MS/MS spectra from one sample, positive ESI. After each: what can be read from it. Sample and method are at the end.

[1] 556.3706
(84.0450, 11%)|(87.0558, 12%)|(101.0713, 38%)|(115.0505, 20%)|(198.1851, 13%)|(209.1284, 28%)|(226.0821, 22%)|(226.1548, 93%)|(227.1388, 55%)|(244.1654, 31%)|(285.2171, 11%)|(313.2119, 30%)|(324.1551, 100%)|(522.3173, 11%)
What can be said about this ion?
Likely formula C27H49N5O7 ([M+H]+, ion C27H50N5O7+). Elutes at 38.2 min.
Possible structures for C27H49N5O7 [M+H]+ (probability): CCCCCCCCCC(O)CC(=O)NC(CC(N)=O)C(=O)NC(CCC(N)=O)C(=O)NC(C=O)CC(C)C: 46% | CC(C)CC(C=O)NC(=O)C(CCC(N)=O)NC(=O)C(CC(N)=O)NC(=O)CCCCCCCCCCCO: 7% | CCCCCCCCCCC(O)C(=O)NC(CC(N)=O)C(=O)NC(CCC(N)=O)C(=O)NC(C=O)CC(C)C: 5% | something else: 42%
Peaks: m/z 84.0450 C4H6NO+ | m/z 87.0558 C3H7N2O+ | m/z 101.0713 C4H9N2O+ | m/z 115.0505 C4H7N2O2+ | m/z 198.1851 C12H24NO+ | m/z 209.1284 C11H17N2O2+ | m/z 226.0821 C9H12N3O4+ | m/z 226.1548 C11H20N3O2+ | m/z 227.1388 C11H19N2O3+ | m/z 244.1654 C11H22N3O3+ | m/z 324.1551 C15H22N3O5+

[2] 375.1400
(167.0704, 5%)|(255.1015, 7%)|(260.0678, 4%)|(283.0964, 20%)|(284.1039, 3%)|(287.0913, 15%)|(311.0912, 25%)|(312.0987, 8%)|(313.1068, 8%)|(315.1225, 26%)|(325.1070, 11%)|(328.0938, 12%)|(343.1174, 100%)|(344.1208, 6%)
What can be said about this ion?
No annotation. Elutes at 38.6 min.

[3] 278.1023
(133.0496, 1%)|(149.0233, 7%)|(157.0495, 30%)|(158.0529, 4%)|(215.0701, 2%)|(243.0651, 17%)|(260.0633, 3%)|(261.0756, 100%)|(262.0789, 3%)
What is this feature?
Composition C14H16NO5+; not identified further. Elutes at 38.2 min.
Peaks: m/z 149.0233 C8H5O3+ | m/z 157.0495 C7H9O4+ | m/z 243.0651 C14H11O4+ (loss of H2O + NH3) | m/z 261.0756 C14H13O5+ (loss of NH3)

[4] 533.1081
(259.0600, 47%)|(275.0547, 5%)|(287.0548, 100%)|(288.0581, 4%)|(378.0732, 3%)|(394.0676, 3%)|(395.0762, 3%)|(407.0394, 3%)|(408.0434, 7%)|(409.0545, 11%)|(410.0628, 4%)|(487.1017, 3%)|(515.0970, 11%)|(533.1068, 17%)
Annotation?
Composition C28H21O11+; not identified further. Elutes at 38.2 min.
Peaks: m/z 259.0600 C14H11O5+ | m/z 275.0547 C14H11O6+ | m/z 287.0548 C15H11O6+ | m/z 409.0545 C21H13O9+ | m/z 515.0970 C28H19O10+ (loss of H2O) | m/z 533.1068 precursor

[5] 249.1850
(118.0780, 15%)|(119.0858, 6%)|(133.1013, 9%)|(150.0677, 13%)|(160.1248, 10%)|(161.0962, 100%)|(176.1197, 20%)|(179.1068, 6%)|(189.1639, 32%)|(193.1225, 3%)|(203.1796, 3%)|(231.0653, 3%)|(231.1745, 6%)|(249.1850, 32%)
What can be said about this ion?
Composition C16H25O2+; not identified further. Elutes at 38.6 min.
Peaks: m/z 118.0780 C9H10+• | m/z 119.0858 C9H11+ | m/z 133.1013 C10H13+ | m/z 150.0677 C9H10O2+• | m/z 160.1248 C12H16+• | m/z 161.0962 C11H13O+ (loss of C5H12O) | m/z 176.1197 C12H16O+• | m/z 179.1068 C11H15O2+ (loss of C5H10) | m/z 189.1639 C14H21+ (loss of C2H4O2) | m/z 231.1745 C16H23O+ (loss of H2O) | m/z 249.1850 precursor

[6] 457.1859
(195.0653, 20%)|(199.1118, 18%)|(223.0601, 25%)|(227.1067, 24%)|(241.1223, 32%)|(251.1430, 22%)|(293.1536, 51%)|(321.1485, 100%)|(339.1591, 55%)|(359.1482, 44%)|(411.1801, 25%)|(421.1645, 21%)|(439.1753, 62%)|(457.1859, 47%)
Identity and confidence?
Composition C25H29O8+; not identified further. Elutes at 38.4 min.
Peaks: m/z 195.0653 C10H11O4+ | m/z 199.1118 C14H15O+ | m/z 223.0601 C11H11O5+ | m/z 227.1067 C15H15O2+ | m/z 241.1223 C16H17O2+ | m/z 251.1430 C18H19O+ | m/z 293.1536 C20H21O2+ | m/z 321.1485 C21H21O3+ | m/z 339.1591 C21H23O4+ | m/z 359.1482 C20H23O6+ (loss of C5H6O2) | m/z 411.1801 C24H27O6+ (loss of CH2O2) | m/z 421.1645 C25H25O6+ (loss of 2 H2O) | m/z 439.1753 C25H27O7+ (loss of H2O) | m/z 457.1859 precursor

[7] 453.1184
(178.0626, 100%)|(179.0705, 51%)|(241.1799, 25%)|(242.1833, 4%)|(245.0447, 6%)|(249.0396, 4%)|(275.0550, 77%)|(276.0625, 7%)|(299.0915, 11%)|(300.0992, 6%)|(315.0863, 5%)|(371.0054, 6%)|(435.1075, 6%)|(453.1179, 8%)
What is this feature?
Composition C24H21O9+; not identified further. Elutes at 38.4 min.
Peaks: m/z 178.0626 C10H10O3+• | m/z 179.0705 C10H11O3+ | m/z 245.0447 C13H9O5+ | m/z 249.0396 C12H9O6+ | m/z 275.0550 C14H11O6+ | m/z 299.0915 C17H15O5+ | m/z 315.0863 C17H15O6+ | m/z 435.1075 C24H19O8+ (loss of H2O) | m/z 453.1179 precursor

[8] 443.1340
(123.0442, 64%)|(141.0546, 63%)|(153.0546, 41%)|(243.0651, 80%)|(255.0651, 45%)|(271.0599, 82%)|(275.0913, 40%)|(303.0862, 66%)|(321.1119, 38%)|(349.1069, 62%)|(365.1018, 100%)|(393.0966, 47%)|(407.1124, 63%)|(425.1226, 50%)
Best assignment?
Composition C23H23O9+; not identified further. Elutes at 38.4 min.
Peaks: m/z 123.0442 C7H7O2+ | m/z 141.0546 C7H9O3+ | m/z 153.0546 C8H9O3+ | m/z 243.0651 C14H11O4+ | m/z 255.0651 C15H11O4+ | m/z 271.0599 C15H11O5+ | m/z 275.0913 C15H15O5+ | m/z 303.0862 C16H15O6+ | m/z 321.1119 C20H17O4+ | m/z 349.1069 C21H17O5+ (loss of C2H6O4) | m/z 365.1018 C21H17O6+ (loss of C2H6O3) | m/z 393.0966 C22H17O7+ (loss of CH6O2) | m/z 407.1124 C23H19O7+ (loss of 2 H2O) | m/z 425.1226 C23H21O8+ (loss of H2O)

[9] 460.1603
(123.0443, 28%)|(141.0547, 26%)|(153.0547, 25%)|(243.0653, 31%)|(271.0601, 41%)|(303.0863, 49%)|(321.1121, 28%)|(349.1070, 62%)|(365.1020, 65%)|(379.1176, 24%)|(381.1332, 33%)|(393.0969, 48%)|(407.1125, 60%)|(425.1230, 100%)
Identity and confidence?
Likely formula C23H22O9 ([M+NH4]+, ion C23H26NO9+). Elutes at 38.4 min.
Peaks: m/z 123.0443 C7H7O2+ | m/z 141.0547 C7H9O3+ | m/z 153.0547 C8H9O3+ | m/z 243.0653 C14H11O4+ | m/z 271.0601 C15H11O5+ | m/z 303.0863 C16H15O6+ | m/z 321.1121 C20H17O4+ | m/z 349.1070 C21H17O5+ | m/z 365.1020 C21H17O6+ (loss of C2H9NO3) | m/z 379.1176 C22H19O6+ (loss of CH7NO3) | m/z 381.1332 C22H21O6+ (loss of CH5NO3) | m/z 393.0969 C22H17O7+ (loss of CH9NO2) | m/z 407.1125 C23H19O7+ (loss of 2 H2O + NH3) | m/z 425.1230 C23H21O8+ (loss of H2O + NH3)

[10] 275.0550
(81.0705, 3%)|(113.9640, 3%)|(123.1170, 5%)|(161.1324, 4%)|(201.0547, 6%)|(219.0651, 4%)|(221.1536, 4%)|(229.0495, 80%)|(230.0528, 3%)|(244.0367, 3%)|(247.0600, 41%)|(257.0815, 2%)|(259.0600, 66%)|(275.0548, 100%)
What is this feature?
Likely formula C14H10O6 ([M+H]+, ion C14H11O6+). Elutes at 38.4 min.
Peaks: m/z 201.0547 C12H9O3+ (loss of C2H2O3) | m/z 219.0651 C12H11O4+ (loss of C2O2) | m/z 229.0495 C13H9O4+ (loss of CH2O2) | m/z 247.0600 C13H11O5+ (loss of CO) | m/z 275.0548 precursor

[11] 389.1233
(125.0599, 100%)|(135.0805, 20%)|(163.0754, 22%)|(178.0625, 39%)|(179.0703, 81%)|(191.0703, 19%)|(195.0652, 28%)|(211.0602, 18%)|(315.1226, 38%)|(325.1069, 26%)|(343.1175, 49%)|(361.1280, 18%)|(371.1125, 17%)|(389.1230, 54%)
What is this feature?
Composition C20H21O8+; not identified further. Elutes at 38.5 min.
Possible structures for C20H20O8 [M+H]+ (probability): Epoxyquinol B, CC1OC2C3=C(C(=O)C4OC4C3O)C1C1C(C)OC=C3C(O)C4OC4C(=O)C321: 32% | something else: 68%
Peaks: m/z 125.0599 C7H9O2+ | m/z 135.0805 C9H11O+ | m/z 163.0754 C10H11O2+ | m/z 178.0625 C10H10O3+• | m/z 179.0703 C10H11O3+ | m/z 191.0703 C11H11O3+ | m/z 195.0652 C10H11O4+ | m/z 211.0602 C10H11O5+ | m/z 315.1226 C18H19O5+ (loss of C2H2O3) | m/z 325.1069 C19H17O5+ (loss of CH2O2 + H2O) | m/z 343.1175 C19H19O6+ (loss of CH2O2) | m/z 361.1280 C19H21O7+ (loss of CO) | m/z 371.1125 C20H19O7+ (loss of H2O) | m/z 389.1230 precursor

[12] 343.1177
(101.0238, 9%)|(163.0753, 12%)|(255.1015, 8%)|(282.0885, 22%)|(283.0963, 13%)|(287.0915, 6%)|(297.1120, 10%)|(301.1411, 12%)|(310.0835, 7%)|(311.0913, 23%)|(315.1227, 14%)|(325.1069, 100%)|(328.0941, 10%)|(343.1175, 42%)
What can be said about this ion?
Composition C19H19O6+; not identified further. Elutes at 38.6 min.
Peaks: m/z 101.0238 C4H5O3+ | m/z 163.0753 C10H11O2+ | m/z 255.1015 C16H15O3+ (loss of C3H4O3) | m/z 282.0885 C17H14O4+• | m/z 283.0963 C17H15O4+ (loss of C2H4O2) | m/z 287.0915 C16H15O5+ (loss of C3H4O) | m/z 297.1120 C18H17O4+ (loss of CH2O2) | m/z 311.0913 C18H15O5+ (loss of CH4O) | m/z 315.1227 C18H19O5+ (loss of CO) | m/z 325.1069 C19H17O5+ (loss of H2O) | m/z 328.0941 C18H16O6+• | m/z 343.1175 precursor

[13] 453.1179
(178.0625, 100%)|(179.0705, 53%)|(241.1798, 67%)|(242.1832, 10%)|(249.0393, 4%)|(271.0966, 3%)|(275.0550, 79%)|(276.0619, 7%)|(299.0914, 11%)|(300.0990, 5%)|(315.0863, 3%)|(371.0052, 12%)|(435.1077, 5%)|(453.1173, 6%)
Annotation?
Likely formula C24H20O9 ([M+H]+, ion C24H21O9+). Elutes at 38.7 min.
Peaks: m/z 178.0625 C10H10O3+• | m/z 179.0705 C10H11O3+ | m/z 275.0550 C14H11O6+ | m/z 299.0914 C17H15O5+ | m/z 435.1077 C24H19O8+ (loss of H2O) | m/z 453.1173 precursor

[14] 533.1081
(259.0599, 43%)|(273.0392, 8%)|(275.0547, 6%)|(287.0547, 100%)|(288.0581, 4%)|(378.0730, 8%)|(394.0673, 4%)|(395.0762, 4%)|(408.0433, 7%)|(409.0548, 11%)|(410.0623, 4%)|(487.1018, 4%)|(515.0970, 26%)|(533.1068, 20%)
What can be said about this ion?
Likely formula C28H20O11 ([M+H]+, ion C28H21O11+). Elutes at 38.5 min.
Possible structures for C28H20O11 [M+H]+ (probability): CC1CC(=O)c2c(cc3c(-c4c(O)cc(O)c5c(O)c6c(=O)cc(CO)oc6cc45)c(O)cc(O)c3c2O)O1: 16% | something else: 84%
Peaks: m/z 259.0599 C14H11O5+ | m/z 273.0392 C14H9O6+ | m/z 275.0547 C14H11O6+ | m/z 287.0547 C15H11O6+ | m/z 395.0762 C21H15O8+ | m/z 409.0548 C21H13O9+ | m/z 515.0970 C28H19O10+ (loss of H2O) | m/z 533.1068 precursor

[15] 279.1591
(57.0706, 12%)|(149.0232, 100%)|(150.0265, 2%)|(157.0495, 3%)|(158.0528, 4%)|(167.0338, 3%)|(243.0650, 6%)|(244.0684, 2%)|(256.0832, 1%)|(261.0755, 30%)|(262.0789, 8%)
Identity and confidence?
Likely formula C16H22O4 ([M+H]+, ion C16H23O4+). Class: Benzene and substituted derivatives. Elutes at 38.5 min.
Possible structures for C16H22O4 [M+H]+ (probability): Dibutyl phthalate, CCCCOC(=O)c1ccccc1C(=O)OCCCC: 20% | Diisobutyl phthalate, CC(C)COC(=O)c1ccccc1C(=O)OCC(C)C: 12% | Dibutyl terephthalate, CCCCOC(=O)c1ccc(C(=O)OCCCC)cc1: 5% | something else: 63%
Peaks: m/z 57.0706 C4H9+ | m/z 149.0232 C8H5O3+

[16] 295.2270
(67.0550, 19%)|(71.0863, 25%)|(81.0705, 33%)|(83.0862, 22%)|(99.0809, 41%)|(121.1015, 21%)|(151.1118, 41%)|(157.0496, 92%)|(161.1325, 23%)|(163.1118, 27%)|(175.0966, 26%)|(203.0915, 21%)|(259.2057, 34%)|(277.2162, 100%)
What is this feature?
Composition C18H31O3+; not identified further. Elutes at 38.6 min.
Peaks: m/z 67.0550 C5H7+ | m/z 71.0863 C5H11+ | m/z 81.0705 C6H9+ | m/z 83.0862 C6H11+ | m/z 99.0809 C6H11O+ | m/z 121.1015 C9H13+ | m/z 151.1118 C10H15O+ | m/z 161.1325 C12H17+ | m/z 163.1118 C11H15O+ | m/z 259.2057 C18H27O+ (loss of 2 H2O) | m/z 277.2162 C18H29O2+ (loss of H2O)

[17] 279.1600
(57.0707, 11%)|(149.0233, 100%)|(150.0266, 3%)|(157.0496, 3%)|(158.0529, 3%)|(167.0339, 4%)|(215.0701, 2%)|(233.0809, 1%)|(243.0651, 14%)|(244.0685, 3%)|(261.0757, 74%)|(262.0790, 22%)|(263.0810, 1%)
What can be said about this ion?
Likely formula C16H22O4 ([M+H]+, ion C16H23O4+). Elutes at 38.2 min.
Possible structures for C16H22O4 [M+H]+ (probability): Dibutyl phthalate, CCCCOC(=O)c1ccccc1C(=O)OCCCC: 20% | Diisobutyl phthalate, CC(C)COC(=O)c1ccccc1C(=O)OCC(C)C: 12% | Dibutyl terephthalate, CCCCOC(=O)c1ccc(C(=O)OCCCC)cc1: 5% | something else: 63%
Peaks: m/z 57.0707 C4H9+ | m/z 149.0233 C8H5O3+

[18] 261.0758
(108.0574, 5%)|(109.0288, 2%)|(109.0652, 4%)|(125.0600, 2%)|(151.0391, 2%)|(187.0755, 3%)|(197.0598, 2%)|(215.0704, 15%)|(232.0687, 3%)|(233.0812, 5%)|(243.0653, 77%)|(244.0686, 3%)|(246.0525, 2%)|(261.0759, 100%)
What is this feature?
Likely formula C14H12O5 ([M+H]+, ion C14H13O5+). Elutes at 38.6 min.
Possible structures for C14H12O5 [M+H]+ (probability): Gibellulin B, Cc1cc(O)c2c(c1)Oc1c(O)c(O)cc(C)c1O2: 9% | Gibellulin A, Cc1cc(O)c2c(c1)Oc1c(C)cc(O)c(O)c1O2: 6% | 4,8-dimethyldibenzo-p-dioxin-1,2,7-triol, Cc1cc2c(cc1O)Oc1c(C)cc(O)c(O)c1O2: 5% | 2,6,7-trihydroxy-9-methyl-2,9-dihydroxanthen-3-one, CC1C2=CC(O)C(=O)C=C2Oc2cc(O)c(O)cc21: 5% | CC1=C(c2c(O)cc(C)cc2O)C(O)=CC(=O)C1=O: 4% | something else: 71%
Peaks: m/z 109.0652 C7H9O+ | m/z 215.0704 C13H11O3+ (loss of CH2O2) | m/z 233.0812 C13H13O4+ (loss of CO) | m/z 243.0653 C14H11O4+ (loss of H2O) | m/z 261.0759 precursor

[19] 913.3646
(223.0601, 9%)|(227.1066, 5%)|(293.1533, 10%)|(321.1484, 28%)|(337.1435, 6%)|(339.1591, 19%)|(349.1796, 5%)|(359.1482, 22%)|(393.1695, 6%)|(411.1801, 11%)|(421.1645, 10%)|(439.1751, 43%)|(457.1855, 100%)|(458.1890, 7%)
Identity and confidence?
Composition C50H57O16+; not identified further. Elutes at 38.5 min.
Peaks: m/z 223.0601 C11H11O5+ | m/z 227.1066 C15H15O2+ | m/z 293.1533 C20H21O2+ | m/z 321.1484 C21H21O3+ | m/z 337.1435 C21H21O4+ | m/z 339.1591 C21H23O4+ | m/z 349.1796 C23H25O3+ | m/z 359.1482 C20H23O6+ | m/z 393.1695 C24H25O5+ | m/z 411.1801 C24H27O6+ | m/z 421.1645 C25H25O6+ | m/z 439.1751 C25H27O7+ | m/z 457.1855 C25H29O8+

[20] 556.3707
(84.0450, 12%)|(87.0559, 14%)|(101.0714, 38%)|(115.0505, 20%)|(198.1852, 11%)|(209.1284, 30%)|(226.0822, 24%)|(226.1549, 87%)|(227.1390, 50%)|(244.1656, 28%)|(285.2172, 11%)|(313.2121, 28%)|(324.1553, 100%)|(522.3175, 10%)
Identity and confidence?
Likely formula C27H49N5O7 ([M+H]+, ion C27H50N5O7+). Elutes at 38.5 min.
Possible structures for C27H49N5O7 [M+H]+ (probability): CCCCCCCCCC(O)CC(=O)NC(CC(N)=O)C(=O)NC(CCC(N)=O)C(=O)NC(C=O)CC(C)C: 46% | CC(C)CC(C=O)NC(=O)C(CCC(N)=O)NC(=O)C(CC(N)=O)NC(=O)CCCCCCCCCCCO: 7% | CCCCCCCCCCC(O)C(=O)NC(CC(N)=O)C(=O)NC(CCC(N)=O)C(=O)NC(C=O)CC(C)C: 5% | something else: 42%
Peaks: m/z 84.0450 C4H6NO+ | m/z 87.0559 C3H7N2O+ | m/z 101.0714 C4H9N2O+ | m/z 115.0505 C4H7N2O2+ | m/z 198.1852 C12H24NO+ | m/z 209.1284 C11H17N2O2+ | m/z 226.0822 C9H12N3O4+ | m/z 226.1549 C11H20N3O2+ | m/z 227.1390 C11H19N2O3+ | m/z 244.1656 C11H22N3O3+ | m/z 285.2172 C15H29N2O3+ | m/z 313.2121 C16H29N2O4+ | m/z 324.1553 C15H22N3O5+

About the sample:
Organism or sample type: Aspergillus nidulans
Acquired on: Q Exactive
Preparation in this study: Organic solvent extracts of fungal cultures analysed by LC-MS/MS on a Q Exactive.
Strain: FGSC A4
Genotype: rpdA knockdown
Extract: organic solvent extract
Dataset: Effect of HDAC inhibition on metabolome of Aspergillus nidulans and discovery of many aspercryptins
